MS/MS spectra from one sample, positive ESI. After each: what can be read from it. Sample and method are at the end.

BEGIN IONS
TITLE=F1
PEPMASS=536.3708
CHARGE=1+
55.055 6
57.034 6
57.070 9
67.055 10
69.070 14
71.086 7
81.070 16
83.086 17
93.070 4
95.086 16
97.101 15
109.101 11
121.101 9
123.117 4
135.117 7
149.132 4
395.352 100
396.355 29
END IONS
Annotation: Lipid: LPE 22:1 (C27H54NO7P, [M+H]+). The chain is known only by its carbons and double bonds. Eluted at 365 s.
Assigned peaks: m/z 55.055 C4H7+ | m/z 57.034 C3H5O+ | m/z 57.070 C4H9+ | m/z 67.055 C5H7+ | m/z 69.070 C5H9+ | m/z 71.086 C5H11+ | m/z 81.070 C6H9+ | m/z 83.086 C6H11+ | m/z 93.070 C7H9+ | m/z 95.086 C7H11+ | m/z 97.101 C7H13+ | m/z 109.101 C8H13+ | m/z 121.101 C9H13+ | m/z 135.117 C10H15+ | m/z 149.132 C11H17+ | m/z 395.352 C25H47O3+

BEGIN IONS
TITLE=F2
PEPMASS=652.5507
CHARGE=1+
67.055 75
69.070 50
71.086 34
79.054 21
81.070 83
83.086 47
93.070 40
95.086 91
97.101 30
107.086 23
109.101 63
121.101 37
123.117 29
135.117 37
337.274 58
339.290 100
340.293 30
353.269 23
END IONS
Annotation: The ion is C39H74NO6+. Confidence 1.00. Eluted at 437 s.
Assigned peaks: m/z 67.055 C5H7+ | m/z 69.070 C5H9+ | m/z 71.086 C5H11+ | m/z 79.054 C6H7+ | m/z 81.070 C6H9+ | m/z 83.086 C6H11+ | m/z 93.070 C7H9+ | m/z 95.086 C7H11+ | m/z 97.101 C7H13+ | m/z 107.086 C8H11+ | m/z 109.101 C8H13+ | m/z 121.101 C9H13+ | m/z 123.117 C9H15+ | m/z 135.117 C10H15+ | m/z 337.274 C21H37O3+ | m/z 339.290 C21H39O3+ | m/z 353.269 C21H37O4+

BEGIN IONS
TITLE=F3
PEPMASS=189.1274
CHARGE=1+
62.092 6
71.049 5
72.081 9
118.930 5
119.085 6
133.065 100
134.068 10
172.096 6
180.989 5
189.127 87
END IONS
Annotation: The ion is C13H17O+. Confidence 0.99. Eluted at 363 s.
Assigned peaks: m/z 71.049 C4H7O+ | m/z 119.085 C9H11+ loss of C4H6O | m/z 133.065 C9H9O+ loss of C4H8 | m/z 189.127 precursor

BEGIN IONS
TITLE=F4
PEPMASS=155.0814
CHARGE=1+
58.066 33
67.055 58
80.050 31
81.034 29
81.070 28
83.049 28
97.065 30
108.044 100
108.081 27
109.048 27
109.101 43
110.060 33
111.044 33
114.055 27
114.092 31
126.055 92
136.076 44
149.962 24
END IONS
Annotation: The ion is C7H11N2O2+. Confidence 0.98. Eluted at 54 s.
Assigned peaks: m/z 58.066 C3H8N+ loss of C4H3NO2 | m/z 67.055 C5H7+ loss of C2H4N2O2 | m/z 80.050 C5H6N+ loss of C2H5NO2 | m/z 81.034 C5H5O+ loss of C2H6N2O | m/z 81.070 C6H9+ loss of CH2N2O2 | m/z 83.049 C5H7O+ loss of C2H4N2O | m/z 97.065 C6H9O+ loss of CH2N2O | m/z 108.044 C6H6NO+ loss of CH5NO | m/z 110.060 C6H8NO+ loss of CH3NO | m/z 111.044 C6H7O2+ loss of CH4N2 | m/z 114.055 C5H8NO2+ loss of C2H3N | m/z 126.055 C6H8NO2+ loss of CH3N

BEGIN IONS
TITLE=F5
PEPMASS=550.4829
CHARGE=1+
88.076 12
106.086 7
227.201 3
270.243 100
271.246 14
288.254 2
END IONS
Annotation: Formula only (level 4): ion C34H64NO4+; adduct uncertain. Eluted at 476 s.
Assigned peaks: m/z 270.243 C16H32NO2+

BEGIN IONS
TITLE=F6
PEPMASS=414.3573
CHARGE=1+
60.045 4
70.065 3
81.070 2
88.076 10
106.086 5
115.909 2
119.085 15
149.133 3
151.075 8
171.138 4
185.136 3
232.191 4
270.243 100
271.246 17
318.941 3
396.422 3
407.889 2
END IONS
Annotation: The ion is C24H48NO4+. Confidence 0.93. Eluted at 399 s.
Assigned peaks: m/z 60.045 C2H6NO+ | m/z 88.076 C4H10NO+ | m/z 106.086 C4H12NO2+ | m/z 119.085 C9H11+ | m/z 151.075 C9H11O2+ | m/z 232.191 C12H26NO3+ | m/z 270.243 C16H32NO2+

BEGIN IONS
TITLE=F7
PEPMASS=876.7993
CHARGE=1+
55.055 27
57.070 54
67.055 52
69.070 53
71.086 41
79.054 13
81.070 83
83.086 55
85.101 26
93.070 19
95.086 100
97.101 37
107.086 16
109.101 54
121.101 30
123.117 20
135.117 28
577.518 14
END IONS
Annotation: Ion C55H106NO6+, likely [M+NH4]+ of C55H102O6; structure open. Confidence 0.98. Eluted at 486 s.
Assigned peaks: m/z 55.055 C4H7+ | m/z 57.070 C4H9+ | m/z 67.055 C5H7+ | m/z 69.070 C5H9+ | m/z 71.086 C5H11+ | m/z 79.054 C6H7+ | m/z 81.070 C6H9+ | m/z 83.086 C6H11+ | m/z 85.101 C6H13+ | m/z 93.070 C7H9+ | m/z 95.086 C7H11+ | m/z 97.101 C7H13+ | m/z 107.086 C8H11+ | m/z 109.101 C8H13+ | m/z 121.101 C9H13+ | m/z 123.117 C9H15+ | m/z 135.117 C10H15+ | m/z 577.518 C37H69O4+

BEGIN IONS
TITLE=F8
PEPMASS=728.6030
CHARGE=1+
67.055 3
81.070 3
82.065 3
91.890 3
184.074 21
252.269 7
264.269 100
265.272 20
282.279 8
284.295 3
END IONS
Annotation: HexCer 18:1;O2/18:0, C42H81NO8, [M+H]+; hexosylceramide by its class-specific fragments. Eluted at 439 s.
Assigned peaks: m/z 252.269 C17H34N+ | m/z 264.269 C18H34N+ | m/z 282.279 C18H36NO+

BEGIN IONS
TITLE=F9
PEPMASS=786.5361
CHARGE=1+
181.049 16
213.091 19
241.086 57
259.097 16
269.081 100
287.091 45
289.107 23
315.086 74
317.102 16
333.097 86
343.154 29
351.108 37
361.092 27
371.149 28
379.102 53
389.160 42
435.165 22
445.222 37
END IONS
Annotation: No annotation. Eluted at 453 s.

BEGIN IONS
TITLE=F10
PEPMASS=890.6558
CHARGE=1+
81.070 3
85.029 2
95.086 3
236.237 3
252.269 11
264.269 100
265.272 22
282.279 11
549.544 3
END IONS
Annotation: Ion C48H92NO13+, likely [M+H]+ of C48H91NO13; structure open. Confidence 0.95. Eluted at 388 s.
Assigned peaks: m/z 252.269 C17H34N+ | m/z 264.269 C18H34N+ | m/z 282.279 C18H36NO+

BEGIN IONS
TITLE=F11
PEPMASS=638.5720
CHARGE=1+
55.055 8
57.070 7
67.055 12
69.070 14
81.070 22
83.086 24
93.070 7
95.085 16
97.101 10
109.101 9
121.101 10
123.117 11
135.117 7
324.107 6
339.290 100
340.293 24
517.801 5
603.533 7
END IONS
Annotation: Head-group and chain ions give diacylglycerol: DG 18:1_18:1, C39H72O5, [M+NH4]+. Eluted at 394 s.
Assigned peaks: m/z 55.055 C4H7+ | m/z 57.070 C4H9+ | m/z 67.055 C5H7+ | m/z 69.070 C5H9+ | m/z 81.070 C6H9+ | m/z 83.086 C6H11+ | m/z 93.070 C7H9+ | m/z 95.085 C7H11+ | m/z 97.101 C7H13+ | m/z 109.101 C8H13+ | m/z 121.101 C9H13+ | m/z 123.117 C9H15+ | m/z 135.117 C10H15+ | m/z 339.290 C21H39O3+

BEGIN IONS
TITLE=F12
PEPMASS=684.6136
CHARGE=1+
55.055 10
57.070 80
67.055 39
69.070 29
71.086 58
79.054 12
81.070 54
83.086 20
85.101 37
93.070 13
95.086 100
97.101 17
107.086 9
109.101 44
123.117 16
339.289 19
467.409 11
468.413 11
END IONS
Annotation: Tentative composition C41H82NO6+. Eluted at 484 s.
Assigned peaks: m/z 55.055 C4H7+ | m/z 57.070 C4H9+ | m/z 67.055 C5H7+ | m/z 69.070 C5H9+ | m/z 71.086 C5H11+ | m/z 79.054 C6H7+ | m/z 81.070 C6H9+ | m/z 83.086 C6H11+ | m/z 85.101 C6H13+ | m/z 93.070 C7H9+ | m/z 95.086 C7H11+ | m/z 97.101 C7H13+ | m/z 107.086 C8H11+ | m/z 109.101 C8H13+ | m/z 123.117 C9H15+ | m/z 339.289 C21H39O3+ | m/z 467.409 C29H55O4+

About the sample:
Sample origin: Homo sapiens
Mass spectrometer: Q Exactive
Sample metadata: material: human milk
